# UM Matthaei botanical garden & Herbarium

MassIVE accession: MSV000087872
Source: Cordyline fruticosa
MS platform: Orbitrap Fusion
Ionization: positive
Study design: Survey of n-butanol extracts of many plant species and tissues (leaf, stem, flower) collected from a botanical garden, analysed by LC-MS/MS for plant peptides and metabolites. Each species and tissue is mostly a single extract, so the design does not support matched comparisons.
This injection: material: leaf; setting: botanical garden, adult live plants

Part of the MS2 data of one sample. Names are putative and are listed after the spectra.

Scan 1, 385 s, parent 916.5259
strong (>30%): 159.0652 [C7H11O4+] 255.2104 [C19H27+] 273.2213 [C19H29O+] 575.3209 [C32H47O9+]
medium (5-30%): 127.0389 141.0545 [C7H9O3+] 271.2060 [C19H27O+] 285.0971 [C13H17O7+] 303.1071 [C13H19O8+] 399.3239 417.3362 [C27H45O3+] 557.3129 719.4354 [C40H63O11+]
weak (<5%): 85.0287 115.0757 123.0444 145.0495 145.1018 267.0865 285.2562 539.2996 881.4902
Scan 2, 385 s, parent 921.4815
strong (>30%): 763.4239 903.4705 [C46H72NaO16+ loss of H2O] 921.4811 [C46H74NaO17+ precursor]
medium (5-30%): 781.4338
weak (<5%): 601.3709 741.4134 745.4049 859.4752 885.4633
Scan 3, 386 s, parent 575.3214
strong (>30%): 141.0546 [C7H9O3+] 159.0652 [C7H11O4+] 255.2106 [C19H27+]
medium (5-30%): 109.0286 [C6H5O2+] 123.0442 [C7H7O2+] 127.0393 145.1014 [C11H13+] 147.1165 [C11H15+] 159.1170 [C12H15+] 161.1323 [C12H17+] 173.1324 [C13H17+] 253.1956 [C19H25+] 271.2047 [C19H27O+] 273.2213 [C19H29O+] 285.0965 [C13H17O7+] 557.3075
weak (<5%): 85.0292 95.0858 99.0085 145.0496 267.0861 451.2664
Scan 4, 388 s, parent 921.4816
strong (>30%): 903.4719 [C46H72NaO16+ loss of H2O] 921.4799 [C46H74NaO17+ precursor]
medium (5-30%): 763.4238 781.4322 [C39H66NaO14+] 903.3075
weak (<5%): 86.8717 91.8948 103.0220 190.1262 262.2650 272.3026 318.3146 334.7297
Scan 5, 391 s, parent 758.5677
strong (>30%): 184.0733 [C5H15NO4P+]
medium (5-30%): 253.1953 [C19H25+] 254.1980 271.2053 [C19H27O+] 272.2090 289.2154 [C19H29O2+] 290.2194 451.2679 452.2722 758.5665 [C42H81NO8P+ precursor]
weak (<5%): 125.0001 127.0391 145.0493 [C6H9O4+] 147.1168 [C11H15+] 185.0778 243.2107 337.9167 337.9506 433.2559 434.2612 596.3873 614.3218
Scan 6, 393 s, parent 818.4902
strong (>30%): 271.2061 [C19H27O+] 281.2263 [C21H29+] 363.3043 [C27H39+] 381.3146 [C27H41O+]
medium (5-30%): 91.0393 [C3H7O3+] 94.9778 163.0604 [C6H11O5+] 237.1643 [C18H21+] 251.1778 253.1951 [C19H25+] 269.1905 [C19H25O+] 299.2372 [C21H31O+] 353.3207 [C26H41+] 399.3247 [C27H43O2+] 775.8611
Scan 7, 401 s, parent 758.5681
strong (>30%): 184.0733 [C5H15NO4P+]
medium (5-30%): 147.1170 [C11H15+] 253.1954 [C19H25+] 254.1983 271.2053 [C19H27O+] 272.2089 289.2159 [C19H29O2+] 290.2195 434.2622 451.2693 452.2728 614.3248 758.5642 [C42H81NO8P+ precursor]
weak (<5%): 124.9996 127.0392 145.0497 [C6H9O4+] 148.1199 185.0775 398.3138 416.3220 433.2570 596.3872
Scan 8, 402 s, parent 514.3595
strong (>30%): 59.0499 [C3H7O+] 131.0704 [C6H11O3+]
medium (5-30%): 103.0758 [C5H11O2+] 117.0914 [C6H13O2+] 189.1124 [C9H17O4+]
weak (<5%): 57.0345 85.0655 101.0967 115.0758 175.1326 305.2005
Scan 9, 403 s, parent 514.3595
strong (>30%): 59.0499 [C3H7O+] 131.0704 [C6H11O3+]
medium (5-30%): 103.0757 [C5H11O2+] 117.0913 [C6H13O2+]
weak (<5%): 101.0964 115.0755 175.1330 189.1126 [C9H17O4+] 233.1748 247.1548 305.1946
Scan 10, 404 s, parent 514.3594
strong (>30%): 59.0499 [C3H7O+] 131.0703 [C6H11O3+]
medium (5-30%): 103.0758 [C5H11O2+] 117.0912 [C6H13O2+]
weak (<5%): 57.0343 115.0756 175.1325 189.1118 [C9H17O4+] 247.1540
Scan 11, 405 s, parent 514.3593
strong (>30%): 59.0499 [C3H7O+] 131.0703 [C6H11O3+]
medium (5-30%): 103.0757 [C5H11O2+] 117.0913 [C6H13O2+] 189.1120 [C9H17O4+]
weak (<5%): 101.0969 115.0756 175.1336 247.1547 497.3300
Scan 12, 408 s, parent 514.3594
strong (>30%): 59.0499 [C3H7O+] 131.0704 [C6H11O3+]
medium (5-30%): 103.0759 [C5H11O2+] 117.0912 [C6H13O2+] 189.1121 [C9H17O4+]
weak (<5%): 57.0344 115.0757 147.0449 175.1334 [C9H19O3+] 233.1750 247.1553 251.1861
Scan 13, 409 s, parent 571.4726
strong (>30%): 69.0706 [C5H9+] 83.0861 [C6H11+] 97.1017 [C7H13+] 571.4720 [C37H63O4+ precursor]
medium (5-30%): 55.0550 [C4H7+] 57.0708 [C4H9+] 67.0550 [C5H7+] 71.0863 [C5H11+] 79.0549 [C6H7+] 81.0705 [C6H9+] 91.0547 [C7H7+] 93.0704 [C7H9+] 95.0861 [C7H11+] 107.0858 [C8H11+] 109.1018 [C8H13+] 111.1173 [C8H15+] 119.0859 [C9H11+] 121.1014 [C9H13+] 135.1172 [C10H15+] 149.1321 [C11H17+] 173.1323 [C13H17+] 261.2214 [C18H29O+]
Scan 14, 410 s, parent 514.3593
strong (>30%): 59.0499 [C3H7O+] 131.0703 [C6H11O3+]
medium (5-30%): 103.0755 [C5H11O2+] 115.0757 [C6H11O2+] 117.0914 [C6H13O2+]
weak (<5%): 54.9055 101.0969 175.1332 189.1125 [C9H17O4+] 309.2222 337.8767 337.9127 337.9532
Scan 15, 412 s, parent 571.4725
strong (>30%): 69.0706 [C5H9+] 83.0861 [C6H11+] 571.4713 [C37H63O4+ precursor]
medium (5-30%): 55.0550 [C4H7+] 57.0706 [C4H9+] 67.0549 [C5H7+] 71.0862 [C5H11+] 79.0548 [C6H7+] 81.0704 [C6H9+] 93.0704 [C7H9+] 95.0860 [C7H11+] 97.1015 [C7H13+] 105.0703 [C8H9+] 107.0859 [C8H11+] 109.1014 [C8H13+] 111.1168 [C8H15+] 119.0858 [C9H11+] 121.1013 [C9H13+] 131.0859 [C10H11+] 133.1010 [C10H13+] 135.1169 [C10H15+] 173.1327 [C13H17+]
Scan 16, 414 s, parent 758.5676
strong (>30%): 184.0733 [C5H15NO4P+]
medium (5-30%): 253.1949 [C19H25+] 254.1985 271.2053 [C19H27O+] 272.2087 289.2161 [C19H29O2+] 290.2190 451.2692 452.2722 758.5651 [C42H81NO8P+ precursor]
weak (<5%): 125.0000 127.0389 145.0494 147.1163 148.1208 163.0602 185.0766 186.0775 398.3135 434.2629 596.3881 614.3233
Scan 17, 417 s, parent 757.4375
strong (>30%): 253.1950 [C19H25+] 271.2055 [C19H27O+] 289.2161 [C19H29O2+] 451.2689 [C25H39O7+]
medium (5-30%): 85.0290 [C4H5O2+] 97.0288 [C5H5O2+] 127.0391 145.0496 [C6H9O4+] 147.1169 [C11H15+] 163.0602 [C6H11O5+] 184.0734 [C9H12O4+•] 243.2107 [C18H27+] 415.2480 [C25H35O5+] 433.2588 [C25H37O6+] 613.3226 [C31H49O12+]
weak (<5%): 69.0706 143.0856 [C11H11+] 145.1011 [C11H13+] 171.1171 269.1900 397.3097 415.3205
Scan 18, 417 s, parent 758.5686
strong (>30%): 184.0733 [C5H15NO4P+] 253.1949 [C19H25+] 254.1983 271.2054 [C19H27O+] 272.2089 289.2161 [C19H29O2+] 290.2194 451.2687 452.2724
medium (5-30%): 127.0391 145.0495 [C6H9O4+] 147.1168 [C11H15+] 148.1201 163.0601 [C6H11O5+] 416.2509 416.3232 433.2585 434.2617 596.3102 613.3215 614.3253 758.5668 [C42H81NO8P+ precursor]
Scan 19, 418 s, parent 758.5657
strong (>30%): 184.0733 [C5H15NO4P+]
medium (5-30%): 253.1949 [C19H25+] 254.1982 271.2056 [C19H27O+] 272.2090 289.2160 [C19H29O2+] 290.2192 451.2688 452.2725 614.3253 758.5672 [C42H81NO8P+ precursor]
weak (<5%): 125.0001 127.0395 145.0495 [C6H9O4+] 147.1169 [C11H15+] 185.0767 186.0778 398.3136 416.3243 433.2594 434.2627 613.3233
Scan 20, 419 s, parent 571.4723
strong (>30%): 69.0705 [C5H9+] 83.0861 [C6H11+] 97.1015 [C7H13+] 571.4719 [C37H63O4+ precursor]
medium (5-30%): 55.0549 [C4H7+] 57.0707 [C4H9+] 67.0551 [C5H7+] 71.0861 [C5H11+] 79.0549 [C6H7+] 81.0706 [C6H9+] 91.0548 [C7H7+] 93.0703 [C7H9+] 95.0861 [C7H11+] 105.0704 [C8H9+] 107.0858 [C8H11+] 109.1017 [C8H13+] 111.1173 [C8H15+] 119.0860 [C9H11+] 121.1013 [C9H13+] 133.1013 [C10H13+] 135.1170 [C10H15+] 261.2218 [C18H29O+]
Scan 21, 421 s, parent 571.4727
strong (>30%): 69.0706 [C5H9+] 83.0860 [C6H11+] 97.1017 [C7H13+] 571.4720 [C37H63O4+ precursor]
medium (5-30%): 55.0551 [C4H7+] 57.0707 [C4H9+] 67.0549 [C5H7+] 71.0863 [C5H11+] 79.0548 [C6H7+] 81.0704 [C6H9+] 91.0548 [C7H7+] 93.0705 [C7H9+] 95.0859 [C7H11+] 107.0859 [C8H11+] 109.1017 [C8H13+] 111.1172 [C8H15+] 119.0857 [C9H11+] 121.1014 [C9H13+] 131.0857 [C10H11+] 135.1167 [C10H15+] 261.2216 [C18H29O+]
weak (<5%): 147.1167 [C11H15+]
Scan 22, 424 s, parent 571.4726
strong (>30%): 69.0705 [C5H9+] 83.0861 [C6H11+] 97.1016 [C7H13+] 571.4719 [C37H63O4+ precursor]
medium (5-30%): 55.0550 [C4H7+] 57.0706 [C4H9+] 67.0549 [C5H7+] 71.0863 [C5H11+] 79.0547 [C6H7+] 81.0705 [C6H9+] 91.0547 [C7H7+] 93.0704 [C7H9+] 95.0860 [C7H11+] 107.0858 [C8H11+] 109.1014 [C8H13+] 111.1170 [C8H15+] 119.0856 [C9H11+] 121.1014 [C9H13+] 133.1014 [C10H13+] 135.1171 [C10H15+] 149.1322 [C11H17+] 261.2206 [C18H29O+]
Scan 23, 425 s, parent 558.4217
strong (>30%): 59.0499 [C3H7O+] 117.0913 [C6H13O2+]
medium (5-30%): 57.0343 [C3H5O+] 115.0755 [C6H11O2+] 175.1327 [C9H19O3+] 233.1750 [C12H25O4+]
weak (<5%): 53.9824 83.0019 99.0810 [C6H11O+] 101.0967 112.0990 156.8943 177.9411 260.0754 469.2401 481.4483
Scan 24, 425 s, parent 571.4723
strong (>30%): 69.0706 [C5H9+] 83.0862 [C6H11+] 97.1017 [C7H13+] 571.4717 [C37H63O4+ precursor]
medium (5-30%): 55.0550 [C4H7+] 57.0706 [C4H9+] 67.0550 [C5H7+] 71.0862 [C5H11+] 79.0547 [C6H7+] 81.0705 [C6H9+] 91.0549 [C7H7+] 93.0703 [C7H9+] 95.0861 [C7H11+] 107.0859 [C8H11+] 109.1014 [C8H13+] 111.1176 [C8H15+] 121.1013 [C9H13+] 133.1009 [C10H13+] 135.1171 [C10H15+] 149.1319 [C11H17+] 161.1323 [C12H17+] 261.2221 [C18H29O+]
Scan 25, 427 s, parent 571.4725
strong (>30%): 69.0706 [C5H9+] 83.0862 [C6H11+] 93.0705 [C7H9+] 97.1017 [C7H13+] 571.4718 [C37H63O4+ precursor]
medium (5-30%): 55.0551 [C4H7+] 57.0707 [C4H9+] 67.0549 [C5H7+] 71.0861 [C5H11+] 79.0549 [C6H7+] 81.0705 [C6H9+] 91.0547 [C7H7+] 95.0861 [C7H11+] 107.0859 [C8H11+] 109.1015 [C8H13+] 111.1170 [C8H15+] 119.0857 [C9H11+] 121.1013 [C9H13+] 135.1170 [C10H15+] 147.1169 [C11H15+] 149.1325 [C11H17+] 261.2217 [C18H29O+]

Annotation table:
1 (916.5259): Likely formula C46H74O17 ([M+NH4]+, ion C46H78NO17+). Likely class: Steroids and steroid derivatives. Confidence 0.98.
2 (921.4815): Likely formula C46H74O17 ([M+Na]+, ion C46H74NaO17+). Another ion of the same compound would help confirm this.
3 (575.3214): The ion is C32H47O9+.
4 (921.4816): Likely formula C46H74O17 ([M+Na]+, ion C46H74NaO17+). Another ion of the same compound would help confirm this. Confidence 0.91.
5 (758.5677): [M+H]+ of PC 34:2, C42H80NO8P (rule-based lipid annotation).
6 (818.4902): Likely formula C41H68O15 ([M+NH4]+, ion C41H72NO15+). Likely class: Steroids and steroid derivatives.
7 (758.5681): [M+H]+ of PC 34:2, C42H80NO8P (rule-based lipid annotation). Only the total of carbons and double bonds is known.
8 (514.3595): Likely formula C24H48O10 ([M+NH4]+, ion C24H52NO10+).
Ranked candidates for C24H48O10 [M+NH4]+: CC(O)COC(C)COC(C)COC(C)COC(C)COC(C)COC(C)COC(C)C(=O)O (in silico), p=0.16; CC(O)COC(C)COC(C)COC(C)C(=O)OC(C)COC(C)COC(C)COC(C)CO, p=0.08; CC(O)COC(C)COC(C)COC(C)COC(C)COC(C)COC(C)COCCC(=O)O, p=0.04; other, p=0.72
9 (514.3595): Likely formula C24H48O10 ([M+NH4]+, ion C24H52NO10+).
Ranked candidates for C24H48O10 [M+NH4]+: CC(O)COC(C)COC(C)COC(C)COC(C)COC(C)COC(C)COC(C)C(=O)O (in silico), p=0.16; CC(O)COC(C)COC(C)COC(C)C(=O)OC(C)COC(C)COC(C)COC(C)CO, p=0.08; CC(O)COC(C)COC(C)COC(C)COC(C)COC(C)COC(C)COCCC(=O)O, p=0.04; other, p=0.72
10 (514.3594): Likely formula C24H48O10 ([M+NH4]+, ion C24H52NO10+).
Ranked candidates for C24H48O10 [M+NH4]+: CC(O)COC(C)COC(C)COC(C)COC(C)COC(C)COC(C)COC(C)C(=O)O (in silico), p=0.16; CC(O)COC(C)COC(C)COC(C)C(=O)OC(C)COC(C)COC(C)COC(C)CO, p=0.08; CC(O)COC(C)COC(C)COC(C)COC(C)COC(C)COC(C)COCCC(=O)O, p=0.04; other, p=0.72
11 (514.3593): Likely formula C24H48O10 ([M+NH4]+, ion C24H52NO10+).
Ranked candidates for C24H48O10 [M+NH4]+: CC(O)COC(C)COC(C)COC(C)COC(C)COC(C)COC(C)COC(C)C(=O)O (in silico), p=0.16; CC(O)COC(C)COC(C)COC(C)C(=O)OC(C)COC(C)COC(C)COC(C)CO, p=0.08; CC(O)COC(C)COC(C)COC(C)COC(C)COC(C)COC(C)COCCC(=O)O, p=0.04; other, p=0.72
12 (514.3594): Likely formula C24H48O10 ([M+NH4]+, ion C24H52NO10+).
Ranked candidates for C24H48O10 [M+NH4]+: CC(O)COC(C)COC(C)COC(C)COC(C)COC(C)COC(C)COC(C)C(=O)O (in silico), p=0.16; CC(O)COC(C)COC(C)COC(C)C(=O)OC(C)COC(C)COC(C)COC(C)CO, p=0.08; CC(O)COC(C)COC(C)COC(C)COC(C)COC(C)COC(C)COCCC(=O)O, p=0.04; other, p=0.72
13 (571.4726): The ion is C37H63O4+. Likely class: Glycerolipids.
14 (514.3593): Likely formula C24H48O10 ([M+NH4]+, ion C24H52NO10+). Confidence 0.98.
Ranked candidates for C24H48O10 [M+NH4]+: CC(O)COC(C)COC(C)COC(C)COC(C)COC(C)COC(C)COC(C)C(=O)O (in silico), p=0.16; CC(O)COC(C)COC(C)COC(C)C(=O)OC(C)COC(C)COC(C)COC(C)CO, p=0.08; CC(O)COC(C)COC(C)COC(C)COC(C)COC(C)COC(C)COCCC(=O)O, p=0.04; other, p=0.72
15 (571.4725): The ion is C37H63O4+. Likely class: Glycerolipids.
16 (758.5676): phosphatidylcholine; PC 34:2; C42H80NO8P; [M+H]+. Sum composition; the individual chains are not resolved.
17 (757.4375): Likely formula C39H64O14 ([M+H]+, ion C39H65O14+). Confidence 0.93.
18 (758.5686): Level 3: PC 34:2 | C42H80NO8P | [M+H]+. Only the total of carbons and double bonds is known.
19 (758.5657): Level 3: PC 34:2 | C42H80NO8P | [M+H]+. Only the total of carbons and double bonds is known.
20 (571.4723): The ion is C37H63O4+. Likely class: Glycerolipids. Confidence 0.99.
21 (571.4727): The ion is C37H63O4+. Likely class: Glycerolipids.
22 (571.4726): The ion is C37H63O4+. Likely class: Glycerolipids. Confidence 0.99.
23 (558.4217): [M+NH4]+ of C27H56O10: PPG (9), CC(O)COC(C)COC(C)COC(C)COC(C)COC(C)COC(C)COC(C)COC(C)CO. Likely class: Organooxygen compounds.
Ranked candidates for C27H56O10 [M+NH4]+: PPG (9), CC(O)COC(C)COC(C)COC(C)COC(C)COC(C)COC(C)COC(C)COC(C)CO, p=0.96; other, p=0.04
24 (571.4723): The ion is C37H63O4+. Confidence 0.99.
25 (571.4725): The ion is C37H63O4+.
